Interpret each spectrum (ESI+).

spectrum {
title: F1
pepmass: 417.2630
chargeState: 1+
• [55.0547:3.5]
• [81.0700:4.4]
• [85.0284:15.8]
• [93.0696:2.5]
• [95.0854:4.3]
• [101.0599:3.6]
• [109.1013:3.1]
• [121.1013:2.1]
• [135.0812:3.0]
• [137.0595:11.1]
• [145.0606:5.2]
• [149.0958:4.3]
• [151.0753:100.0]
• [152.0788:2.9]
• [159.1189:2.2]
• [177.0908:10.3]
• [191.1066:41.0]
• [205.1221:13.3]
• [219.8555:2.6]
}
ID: Ion formula C25H37O5+; adduct and structure open. Estimated probability 0.97. It comes off at 356 s.
Assigned peaks: 205.1221 C13H17O2+; 191.1066 C12H15O2+; 177.0908 C11H13O2+; 151.0753 C9H11O2+; 149.0958 C10H13O+; 137.0595 C8H9O2+; 95.0854 C7H11+; 85.0284 C4H5O2+; 81.0700 C6H9+

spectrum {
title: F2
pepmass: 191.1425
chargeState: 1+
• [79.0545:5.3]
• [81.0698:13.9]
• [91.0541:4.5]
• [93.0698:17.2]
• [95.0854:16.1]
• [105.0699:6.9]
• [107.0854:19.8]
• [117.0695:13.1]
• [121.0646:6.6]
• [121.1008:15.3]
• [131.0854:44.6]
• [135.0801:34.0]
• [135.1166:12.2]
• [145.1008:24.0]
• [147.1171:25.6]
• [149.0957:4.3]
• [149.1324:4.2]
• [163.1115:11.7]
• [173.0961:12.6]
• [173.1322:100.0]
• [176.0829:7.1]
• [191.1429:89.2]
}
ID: Ion formula C13H19O+; adduct and structure open. Estimated probability 1.00. It comes off at 380 s.
Assigned peaks: 191.1429 precursor; 173.1322 C13H17+ loss of H2O; 163.1115 C11H15O+ loss of C2H4; 149.1324 C11H17+ loss of C2H2O; 149.0957 C10H13O+ loss of C3H6; 147.1171 C11H15+ loss of C2H4O; 145.1008 C11H13+ loss of C2H6O; 135.1166 C10H15+ loss of C3H4O; 135.0801 C9H11O+ loss of C4H8; 131.0854 C10H11+ loss of C3H8O; 121.1008 C9H13+ loss of C4H6O; 121.0646 C8H9O+ loss of C5H10; 117.0695 C9H9+ loss of C4H10O; 107.0854 C8H11+ loss of C5H8O; 105.0699 C8H9+ loss of C5H10O; 95.0854 C7H11+ loss of C6H8O; 93.0698 C7H9+ loss of C6H10O; 91.0541 C7H7+; 81.0698 C6H9+; 79.0545 C6H7+

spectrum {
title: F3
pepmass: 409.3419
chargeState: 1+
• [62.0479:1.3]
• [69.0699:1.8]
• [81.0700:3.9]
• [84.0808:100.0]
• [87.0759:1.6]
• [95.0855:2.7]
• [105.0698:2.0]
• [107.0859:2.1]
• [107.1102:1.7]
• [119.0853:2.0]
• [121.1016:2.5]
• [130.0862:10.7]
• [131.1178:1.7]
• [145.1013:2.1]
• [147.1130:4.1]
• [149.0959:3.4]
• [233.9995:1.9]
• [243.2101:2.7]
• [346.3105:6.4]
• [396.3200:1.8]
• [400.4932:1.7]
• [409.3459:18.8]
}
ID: C24H45N2O3+; most likely C24H44N2O3 as [M+H]+. No structure assigned. Estimated probability 0.97. It comes off at 355 s.
Assigned peaks: 409.3459 precursor; 346.3105 C23H40NO+ loss of CH5NO2; 147.1130 C6H15N2O2+; 130.0862 C6H12NO2+; 84.0808 C5H10N+

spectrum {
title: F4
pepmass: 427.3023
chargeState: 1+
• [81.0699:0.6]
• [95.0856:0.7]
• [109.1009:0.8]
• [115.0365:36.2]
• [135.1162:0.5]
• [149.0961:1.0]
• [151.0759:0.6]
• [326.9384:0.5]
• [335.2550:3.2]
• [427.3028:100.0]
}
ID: C22H44NaO6+; most likely C22H44O6 as [M+Na]+. No structure assigned. Estimated probability 0.98. It comes off at 380 s.
Assigned peaks: 427.3028 precursor; 335.2550 C19H36NaO3+ loss of C3H8O3; 115.0365 C3H8NaO3+

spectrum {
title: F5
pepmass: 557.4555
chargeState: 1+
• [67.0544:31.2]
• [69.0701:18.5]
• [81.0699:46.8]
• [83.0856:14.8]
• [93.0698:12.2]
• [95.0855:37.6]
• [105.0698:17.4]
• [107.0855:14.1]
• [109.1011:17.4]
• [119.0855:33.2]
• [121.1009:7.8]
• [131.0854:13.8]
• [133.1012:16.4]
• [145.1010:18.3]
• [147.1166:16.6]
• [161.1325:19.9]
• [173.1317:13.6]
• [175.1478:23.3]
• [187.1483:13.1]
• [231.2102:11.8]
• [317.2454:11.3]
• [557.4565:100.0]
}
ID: Ion formula C36H61O4+; adduct and structure open. Estimated probability 1.00. It comes off at 381 s.
Assigned peaks: 557.4565 precursor; 231.2102 C17H27+; 187.1483 C14H19+; 175.1478 C13H19+; 173.1317 C13H17+; 161.1325 C12H17+; 147.1166 C11H15+; 145.1010 C11H13+; 133.1012 C10H13+; 131.0854 C10H11+; 121.1009 C9H13+; 119.0855 C9H11+; 109.1011 C8H13+; 107.0855 C8H11+; 105.0698 C8H9+; 95.0855 C7H11+; 93.0698 C7H9+; 83.0856 C6H11+; 81.0699 C6H9+; 69.0701 C5H9+; 67.0544 C5H7+

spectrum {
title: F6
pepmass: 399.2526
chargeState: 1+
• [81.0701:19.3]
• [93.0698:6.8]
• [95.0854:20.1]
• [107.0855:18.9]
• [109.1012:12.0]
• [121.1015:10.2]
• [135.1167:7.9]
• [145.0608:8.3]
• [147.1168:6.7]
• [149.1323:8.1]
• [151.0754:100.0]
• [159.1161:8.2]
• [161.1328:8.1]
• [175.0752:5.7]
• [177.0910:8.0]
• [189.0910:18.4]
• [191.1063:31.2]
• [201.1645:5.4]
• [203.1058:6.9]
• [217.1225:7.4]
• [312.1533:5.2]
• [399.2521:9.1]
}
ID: Ion formula C25H35O4+; adduct and structure open. Class: Prenol lipids. Estimated probability 1.00. It comes off at 369 s.
Assigned peaks: 399.2521 precursor; 217.1225 C14H17O2+; 203.1058 C13H15O2+; 201.1645 C15H21+; 191.1063 C12H15O2+; 189.0910 C12H13O2+; 177.0910 C11H13O2+; 175.0752 C11H11O2+; 161.1328 C12H17+; 159.1161 C12H15+; 151.0754 C9H11O2+; 149.1323 C11H17+; 147.1168 C11H15+; 135.1167 C10H15+; 121.1015 C9H13+; 109.1012 C8H13+; 107.0855 C8H11+; 95.0854 C7H11+; 93.0698 C7H9+; 81.0701 C6H9+

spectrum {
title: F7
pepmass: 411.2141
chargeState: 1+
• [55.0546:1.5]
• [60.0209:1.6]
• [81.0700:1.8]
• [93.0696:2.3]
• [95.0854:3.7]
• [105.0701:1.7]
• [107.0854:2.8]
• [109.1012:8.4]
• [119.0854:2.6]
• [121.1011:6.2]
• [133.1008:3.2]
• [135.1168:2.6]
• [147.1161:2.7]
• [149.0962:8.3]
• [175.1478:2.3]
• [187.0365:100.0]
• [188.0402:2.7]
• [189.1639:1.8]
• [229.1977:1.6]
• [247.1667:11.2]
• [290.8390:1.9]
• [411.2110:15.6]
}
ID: C23H32NaO5+; most likely C23H32O5 as [M+Na]+. No structure assigned. Estimated probability 0.97. It comes off at 369 s.
Assigned peaks: 411.2110 precursor; 247.1667 C14H24NaO2+; 187.0365 C9H8NaO3+; 149.0962 C10H13O+; 121.1011 C9H13+; 109.1012 C8H13+

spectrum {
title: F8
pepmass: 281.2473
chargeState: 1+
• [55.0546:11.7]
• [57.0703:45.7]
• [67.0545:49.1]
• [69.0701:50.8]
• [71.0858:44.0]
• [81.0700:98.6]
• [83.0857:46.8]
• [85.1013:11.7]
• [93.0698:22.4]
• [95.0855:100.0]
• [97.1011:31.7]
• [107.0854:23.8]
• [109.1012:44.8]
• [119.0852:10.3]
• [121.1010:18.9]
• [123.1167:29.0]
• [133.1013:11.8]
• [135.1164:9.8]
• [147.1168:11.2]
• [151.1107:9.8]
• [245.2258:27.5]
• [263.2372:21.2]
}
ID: Ion formula C18H33O2+; adduct and structure open. Estimated probability 1.00. It comes off at 359 s.
Assigned peaks: 263.2372 C18H31O+ loss of H2O; 245.2258 C18H29+ loss of 2 H2O; 151.1107 C10H15O+; 147.1168 C11H15+; 135.1164 C10H15+; 133.1013 C10H13+; 123.1167 C9H15+; 121.1010 C9H13+; 119.0852 C9H11+; 109.1012 C8H13+; 107.0854 C8H11+; 97.1011 C7H13+; 95.0855 C7H11+; 93.0698 C7H9+; 85.1013 C6H13+; 83.0857 C6H11+; 81.0700 C6H9+; 71.0858 C5H11+; 69.0701 C5H9+; 67.0545 C5H7+; 57.0703 C4H9+; 55.0546 C4H7+

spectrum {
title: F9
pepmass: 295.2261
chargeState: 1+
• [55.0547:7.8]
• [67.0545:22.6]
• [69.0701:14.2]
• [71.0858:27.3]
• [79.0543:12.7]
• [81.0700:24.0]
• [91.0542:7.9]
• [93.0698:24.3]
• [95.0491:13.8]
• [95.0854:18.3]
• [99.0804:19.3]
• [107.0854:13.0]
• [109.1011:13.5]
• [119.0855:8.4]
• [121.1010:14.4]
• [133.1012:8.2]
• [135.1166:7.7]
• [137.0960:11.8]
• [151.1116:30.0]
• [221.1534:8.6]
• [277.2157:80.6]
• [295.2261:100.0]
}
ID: [M+H]+ of FA 18:3;O, C18H30O3; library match, given at the level the spectrum supports. It comes off at 357 s.
Assigned peaks: 295.2261 precursor; 277.2157 C18H29O2+ loss of H2O; 151.1116 C10H15O+; 137.0960 C9H13O+; 135.1166 C10H15+; 133.1012 C10H13+; 121.1010 C9H13+; 119.0855 C9H11+; 109.1011 C8H13+; 107.0854 C8H11+; 99.0804 C6H11O+; 95.0854 C7H11+; 95.0491 C6H7O+; 93.0698 C7H9+; 91.0542 C7H7+; 81.0700 C6H9+; 79.0543 C6H7+; 71.0858 C5H11+; 69.0701 C5H9+; 67.0545 C5H7+; 55.0547 C4H7+

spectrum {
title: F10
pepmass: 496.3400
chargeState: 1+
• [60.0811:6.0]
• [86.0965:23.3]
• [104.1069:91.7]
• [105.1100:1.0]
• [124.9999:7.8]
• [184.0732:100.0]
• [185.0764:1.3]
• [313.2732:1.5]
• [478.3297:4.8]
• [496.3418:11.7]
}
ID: Fragments are those of a lysophosphatidylcholine. Mass fits LPC 16:0, C24H50NO7P, as [M+H]+. It comes off at 374 s.
Assigned peaks: 496.3418 precursor; 478.3297 C24H49NO6P+ loss of H2O; 184.0732 C5H15NO4P+; 124.9999 C2H6O4P+; 104.1069 C5H14NO+; 86.0965 C5H12N+; 60.0811 C3H10N+

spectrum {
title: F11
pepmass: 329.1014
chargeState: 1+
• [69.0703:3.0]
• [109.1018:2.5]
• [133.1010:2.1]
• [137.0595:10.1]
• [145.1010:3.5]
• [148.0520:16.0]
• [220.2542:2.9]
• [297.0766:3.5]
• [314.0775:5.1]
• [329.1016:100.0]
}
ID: C18H17O6+; most likely C18H16O6 as [M+H]+. No structure assigned. Estimated probability 0.96. It comes off at 358 s.
Assigned peaks: 329.1016 precursor; 314.0775 C17H14O6+•; 297.0766 C17H13O5+ loss of CH4O; 148.0520 C9H8O2+•; 145.1010 C11H13+; 137.0595 C8H9O2+; 133.1010 C10H13+; 69.0703 C5H9+

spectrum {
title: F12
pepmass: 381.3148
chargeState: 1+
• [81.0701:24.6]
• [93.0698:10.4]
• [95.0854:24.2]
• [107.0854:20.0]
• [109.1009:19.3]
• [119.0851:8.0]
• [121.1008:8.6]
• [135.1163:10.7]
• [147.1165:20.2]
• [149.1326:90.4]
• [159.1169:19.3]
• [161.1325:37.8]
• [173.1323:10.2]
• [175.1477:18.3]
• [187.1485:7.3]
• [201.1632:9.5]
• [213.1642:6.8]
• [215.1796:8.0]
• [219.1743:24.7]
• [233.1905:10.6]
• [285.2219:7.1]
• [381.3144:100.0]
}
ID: Ion formula C27H41O+; adduct and structure open. Estimated probability 0.99. It comes off at 372 s.
Assigned peaks: 381.3144 precursor; 285.2219 C20H29O+ loss of C7H12; 233.1905 C16H25O+; 219.1743 C15H23O+; 215.1796 C16H23+; 213.1642 C16H21+; 201.1632 C15H21+; 187.1485 C14H19+; 175.1477 C13H19+; 173.1323 C13H17+; 161.1325 C12H17+; 159.1169 C12H15+; 149.1326 C11H17+; 147.1165 C11H15+; 135.1163 C10H15+; 121.1008 C9H13+; 119.0851 C9H11+; 109.1009 C8H13+; 107.0854 C8H11+; 95.0854 C7H11+; 93.0698 C7H9+; 81.0701 C6H9+

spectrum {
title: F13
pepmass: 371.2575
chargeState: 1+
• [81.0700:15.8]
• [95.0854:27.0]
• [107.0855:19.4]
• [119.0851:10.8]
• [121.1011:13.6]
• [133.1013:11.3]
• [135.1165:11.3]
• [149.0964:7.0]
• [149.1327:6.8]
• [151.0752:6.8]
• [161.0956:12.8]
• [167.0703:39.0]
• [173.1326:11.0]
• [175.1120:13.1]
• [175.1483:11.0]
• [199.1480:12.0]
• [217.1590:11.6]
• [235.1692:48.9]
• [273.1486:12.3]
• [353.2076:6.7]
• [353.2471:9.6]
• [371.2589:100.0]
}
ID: Ion formula C24H35O3+; adduct and structure open. Estimated probability 0.99. It comes off at 370 s.
Assigned peaks: 371.2589 precursor; 353.2471 C24H33O2+ loss of H2O; 273.1486 C17H21O3+ loss of C7H14; 235.1692 C15H23O2+; 217.1590 C15H21O+; 199.1480 C15H19+; 175.1483 C13H19+; 175.1120 C12H15O+; 173.1326 C13H17+; 167.0703 C9H11O3+; 161.0956 C11H13O+; 151.0752 C9H11O2+; 149.1327 C11H17+; 149.0964 C10H13O+; 135.1165 C10H15+; 133.1013 C10H13+; 121.1011 C9H13+; 119.0851 C9H11+; 107.0855 C8H11+; 95.0854 C7H11+; 81.0700 C6H9+

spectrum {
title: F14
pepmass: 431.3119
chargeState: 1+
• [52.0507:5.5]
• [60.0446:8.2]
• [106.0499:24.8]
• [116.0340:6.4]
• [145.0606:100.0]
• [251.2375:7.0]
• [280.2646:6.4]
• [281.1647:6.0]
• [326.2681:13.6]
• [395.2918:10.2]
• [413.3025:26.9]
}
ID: C22H43N2O6+; most likely C22H42N2O6 as [M+H]+. No structure assigned. Estimated probability 0.96. It comes off at 383 s.
Possible structures for C22H42N2O6 [M+H]+ (probability): N-3-hydroxy-13-methyl-hexadecanoyl glycyl-serine, CC(C)CCCCCCCCCCCC(O)CC(=O)NCC(=O)NC(CO)C(=O)O: 30%; CCCCCCCCCCCCCCC(O)CC(=O)NCC(=O)NC(CO)C(=O)O (in silico): 3%; CCCC(C)CCCCCCCCCC(O)CC(=O)NCC(=O)NC(CO)C(=O)O: 3%; something else: 64%
Assigned peaks: 326.2681 C19H36NO3+; 251.2375 C17H31O+; 145.0606 C5H9N2O3+; 116.0340 C4H6NO3+; 106.0499 C3H8NO3+; 60.0446 C2H6NO+

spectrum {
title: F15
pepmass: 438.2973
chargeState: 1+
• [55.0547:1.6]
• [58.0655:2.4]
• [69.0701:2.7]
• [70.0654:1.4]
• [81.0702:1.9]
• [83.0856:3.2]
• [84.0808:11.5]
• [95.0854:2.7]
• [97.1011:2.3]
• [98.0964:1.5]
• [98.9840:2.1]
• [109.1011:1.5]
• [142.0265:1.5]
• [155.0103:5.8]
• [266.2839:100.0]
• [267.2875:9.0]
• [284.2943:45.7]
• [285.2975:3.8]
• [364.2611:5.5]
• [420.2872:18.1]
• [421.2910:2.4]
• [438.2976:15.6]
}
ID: C21H44NO6P, seen as [M+H]+: LPE O-16:1. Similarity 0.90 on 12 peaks. It comes off at 382 s.
Assigned peaks: 438.2976 precursor; 420.2872 C21H43NO5P+ loss of H2O; 364.2611 C18H39NO4P+ loss of C3H6O2; 284.2943 C18H38NO+; 266.2839 C18H36N+; 155.0103 C3H8O5P+; 142.0265 C2H9NO4P+; 98.9840 H4O4P+; 98.0964 C6H12N+; 97.1011 C7H13+; 95.0854 C7H11+; 84.0808 C5H10N+; 83.0856 C6H11+; 81.0702 C6H9+

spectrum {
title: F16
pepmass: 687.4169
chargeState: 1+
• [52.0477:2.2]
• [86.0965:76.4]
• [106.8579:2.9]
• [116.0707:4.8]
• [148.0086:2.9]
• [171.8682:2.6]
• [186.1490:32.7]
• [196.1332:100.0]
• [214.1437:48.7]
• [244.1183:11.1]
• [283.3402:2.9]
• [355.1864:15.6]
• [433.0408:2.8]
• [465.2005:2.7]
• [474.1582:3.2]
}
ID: C33H59N4O11+; most likely C33H55N3O11 as [M+NH4]+. No structure assigned. Class: Peptidomimetics. Estimated probability 0.91. It comes off at 363 s.
Possible structures for C33H55N3O11 [M+NH4]+ (probability): CC(C)C1OC(=O)C(C(C)C)N(C)C(=O)C(C(C)C)OC(=O)C(C(C)C(=O)O)N(C)C(=O)C(C(C)C)OC(=O)C(C(C)C)N(C)C1=O (in silico): 20%; CC(C)C1OC(=O)C(C(C)C)N(C)C(=O)C(C(C)C)OC(=O)C(C(C)C)N(C)C(=O)C(C(C)C(=O)O)OC(=O)C(C(C)C)N(C)C1=O (in silico): 3%; something else: 77%
Assigned peaks: 355.1864 C17H27N2O6+; 244.1183 C11H18NO5+; 214.1437 C11H20NO3+; 196.1332 C11H18NO2+; 186.1490 C10H20NO2+; 116.0707 C5H10NO2+; 86.0965 C5H12N+

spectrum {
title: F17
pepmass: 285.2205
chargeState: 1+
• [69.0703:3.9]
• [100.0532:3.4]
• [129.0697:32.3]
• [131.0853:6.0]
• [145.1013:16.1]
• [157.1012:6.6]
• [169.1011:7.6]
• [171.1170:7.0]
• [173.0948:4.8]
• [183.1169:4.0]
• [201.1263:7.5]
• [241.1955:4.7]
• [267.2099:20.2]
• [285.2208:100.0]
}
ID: Ion formula C20H29O+; adduct and structure open. Estimated probability 1.00. It comes off at 376 s.
Assigned peaks: 285.2208 precursor; 267.2099 C20H27+ loss of H2O; 241.1955 C18H25+ loss of C2H4O; 183.1169 C14H15+; 171.1170 C13H15+; 169.1011 C13H13+; 157.1012 C12H13+; 145.1013 C11H13+; 131.0853 C10H11+; 129.0697 C10H9+; 69.0703 C5H9+

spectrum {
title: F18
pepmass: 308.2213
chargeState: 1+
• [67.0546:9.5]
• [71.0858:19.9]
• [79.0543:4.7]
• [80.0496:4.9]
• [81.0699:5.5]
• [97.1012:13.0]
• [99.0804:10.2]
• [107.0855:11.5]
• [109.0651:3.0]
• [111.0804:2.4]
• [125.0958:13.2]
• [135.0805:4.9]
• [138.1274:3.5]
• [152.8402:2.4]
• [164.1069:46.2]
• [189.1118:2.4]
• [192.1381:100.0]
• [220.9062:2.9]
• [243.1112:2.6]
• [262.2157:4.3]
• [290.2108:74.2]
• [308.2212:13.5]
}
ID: C18H30NO3+; most likely C18H29NO3 as [M+H]+. No structure assigned. Estimated probability 0.93. It comes off at 367 s.
Assigned peaks: 308.2212 precursor; 290.2108 C18H28NO2+ loss of H2O; 262.2157 C17H28NO+ loss of CH2O2; 192.1381 C12H18NO+; 164.1069 C10H14NO+; 135.0805 C9H11O+; 125.0958 C8H13O+; 107.0855 C8H11+; 99.0804 C6H11O+; 97.1012 C7H13+; 81.0699 C6H9+; 80.0496 C5H6N+; 79.0543 C6H7+; 71.0858 C5H11+; 67.0546 C5H7+

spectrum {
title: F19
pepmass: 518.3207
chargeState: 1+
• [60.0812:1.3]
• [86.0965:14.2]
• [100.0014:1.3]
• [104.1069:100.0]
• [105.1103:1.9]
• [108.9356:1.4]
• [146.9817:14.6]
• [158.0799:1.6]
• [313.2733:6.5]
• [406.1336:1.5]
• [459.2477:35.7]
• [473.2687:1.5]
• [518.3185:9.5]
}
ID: [M+Na]+ of LPC 16:0, C24H50NO7P; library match, given at the level the spectrum supports. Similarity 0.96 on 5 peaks. It comes off at 374 s.
Assigned peaks: 518.3185 precursor; 459.2477 C21H41NaO7P+ loss of C3H9N; 313.2733 C19H37O3+; 146.9817 C2H5NaO4P+; 104.1069 C5H14NO+; 86.0965 C5H12N+

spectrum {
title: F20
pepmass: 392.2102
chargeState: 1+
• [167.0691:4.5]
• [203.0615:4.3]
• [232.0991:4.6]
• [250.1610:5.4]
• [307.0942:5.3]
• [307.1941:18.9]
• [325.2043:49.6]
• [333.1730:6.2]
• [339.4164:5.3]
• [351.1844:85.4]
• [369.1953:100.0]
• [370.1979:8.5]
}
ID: No annotation. It comes off at 375 s.

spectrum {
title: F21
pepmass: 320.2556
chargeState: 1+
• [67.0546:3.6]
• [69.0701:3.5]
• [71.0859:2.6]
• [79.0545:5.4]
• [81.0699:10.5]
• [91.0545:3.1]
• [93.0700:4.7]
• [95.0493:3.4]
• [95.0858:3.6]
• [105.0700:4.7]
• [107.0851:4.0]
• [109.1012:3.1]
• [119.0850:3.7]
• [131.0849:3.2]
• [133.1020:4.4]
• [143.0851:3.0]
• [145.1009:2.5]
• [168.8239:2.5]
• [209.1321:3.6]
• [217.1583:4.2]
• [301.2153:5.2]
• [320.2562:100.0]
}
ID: Ion formula C18H35NNaO2+; adduct and structure open. This ion alone may not settle the call. Estimated probability 0.93. It comes off at 356 s.
Assigned peaks: 320.2562 precursor; 145.1009 C11H13+; 133.1020 C10H13+; 131.0849 C10H11+; 119.0850 C9H11+; 109.1012 C8H13+; 107.0851 C8H11+; 105.0700 C8H9+; 95.0858 C7H11+; 95.0493 C6H7O+; 93.0700 C7H9+; 91.0545 C7H7+; 81.0699 C6H9+; 79.0545 C6H7+; 71.0859 C5H11+; 69.0701 C5H9+; 67.0546 C5H7+

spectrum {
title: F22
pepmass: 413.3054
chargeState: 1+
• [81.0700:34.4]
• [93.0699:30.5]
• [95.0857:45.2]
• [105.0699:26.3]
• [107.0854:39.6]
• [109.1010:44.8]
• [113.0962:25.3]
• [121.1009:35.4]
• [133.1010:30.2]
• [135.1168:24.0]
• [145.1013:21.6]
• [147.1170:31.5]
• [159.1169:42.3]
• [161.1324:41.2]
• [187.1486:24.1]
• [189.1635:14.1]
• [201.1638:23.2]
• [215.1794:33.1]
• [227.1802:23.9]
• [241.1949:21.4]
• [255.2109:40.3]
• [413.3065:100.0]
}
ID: Ion formula C27H41O3+; adduct and structure open. Estimated probability 1.00. It comes off at 358 s.
Assigned peaks: 413.3065 precursor; 255.2109 C19H27+; 241.1949 C18H25+; 227.1802 C17H23+; 215.1794 C16H23+; 201.1638 C15H21+; 189.1635 C14H21+; 187.1486 C14H19+; 161.1324 C12H17+; 159.1169 C12H15+; 147.1170 C11H15+; 145.1013 C11H13+; 135.1168 C10H15+; 133.1010 C10H13+; 121.1009 C9H13+; 113.0962 C7H13O+; 109.1010 C8H13+; 107.0854 C8H11+; 105.0699 C8H9+; 95.0857 C7H11+; 93.0699 C7H9+; 81.0700 C6H9+

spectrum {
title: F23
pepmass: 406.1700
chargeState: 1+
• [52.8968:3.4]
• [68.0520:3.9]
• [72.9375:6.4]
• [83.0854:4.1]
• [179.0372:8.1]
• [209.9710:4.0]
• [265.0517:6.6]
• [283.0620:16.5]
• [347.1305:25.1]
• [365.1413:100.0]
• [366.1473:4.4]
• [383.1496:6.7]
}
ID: Unknown. It comes off at 365 s.

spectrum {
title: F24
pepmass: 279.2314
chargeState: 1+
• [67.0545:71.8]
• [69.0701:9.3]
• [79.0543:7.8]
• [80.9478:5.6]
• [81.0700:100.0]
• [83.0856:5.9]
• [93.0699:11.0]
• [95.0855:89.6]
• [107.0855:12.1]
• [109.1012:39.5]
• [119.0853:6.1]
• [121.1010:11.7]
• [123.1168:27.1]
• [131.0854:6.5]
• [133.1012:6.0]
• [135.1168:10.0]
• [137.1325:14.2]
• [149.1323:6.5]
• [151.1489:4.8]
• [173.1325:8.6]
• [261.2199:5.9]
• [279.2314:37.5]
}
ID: Ion formula C18H31O2+; adduct and structure open. Estimated probability 1.00. It comes off at 377 s.
Assigned peaks: 279.2314 precursor; 151.1489 C11H19+; 149.1323 C11H17+; 137.1325 C10H17+; 135.1168 C10H15+; 133.1012 C10H13+; 131.0854 C10H11+; 123.1168 C9H15+; 121.1010 C9H13+; 119.0853 C9H11+; 109.1012 C8H13+; 107.0855 C8H11+; 95.0855 C7H11+; 93.0699 C7H9+; 83.0856 C6H11+; 81.0700 C6H9+; 79.0543 C6H7+; 69.0701 C5H9+; 67.0545 C5H7+

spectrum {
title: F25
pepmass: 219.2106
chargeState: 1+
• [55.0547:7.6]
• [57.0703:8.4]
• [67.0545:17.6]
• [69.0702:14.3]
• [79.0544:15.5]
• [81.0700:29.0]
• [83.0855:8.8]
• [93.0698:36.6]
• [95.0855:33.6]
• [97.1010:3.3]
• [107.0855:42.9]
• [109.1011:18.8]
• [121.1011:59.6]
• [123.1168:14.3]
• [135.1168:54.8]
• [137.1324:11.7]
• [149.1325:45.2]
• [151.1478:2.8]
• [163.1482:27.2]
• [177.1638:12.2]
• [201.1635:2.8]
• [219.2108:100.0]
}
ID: Ion formula C16H27+; adduct and structure open. Estimated probability 1.00. It comes off at 383 s.
Assigned peaks: 219.2108 precursor; 177.1638 C13H21+ loss of C3H6; 163.1482 C12H19+ loss of C4H8; 151.1478 C11H19+ loss of C5H8; 149.1325 C11H17+ loss of C5H10; 137.1324 C10H17+ loss of C6H10; 135.1168 C10H15+ loss of C6H12; 123.1168 C9H15+ loss of C7H12; 121.1011 C9H13+ loss of C7H14; 109.1011 C8H13+; 107.0855 C8H11+; 97.1010 C7H13+; 95.0855 C7H11+; 93.0698 C7H9+; 83.0855 C6H11+; 81.0700 C6H9+; 79.0544 C6H7+; 69.0702 C5H9+; 67.0545 C5H7+; 57.0703 C4H9+; 55.0547 C4H7+

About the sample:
Organism: Homo sapiens
Instrument: Q Exactive
Preparation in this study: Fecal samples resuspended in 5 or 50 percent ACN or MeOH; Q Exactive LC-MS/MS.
Material: feces
Extract: 5% methanol
Project: Fecal characterization test dataset
Keywords: feces
MassIVE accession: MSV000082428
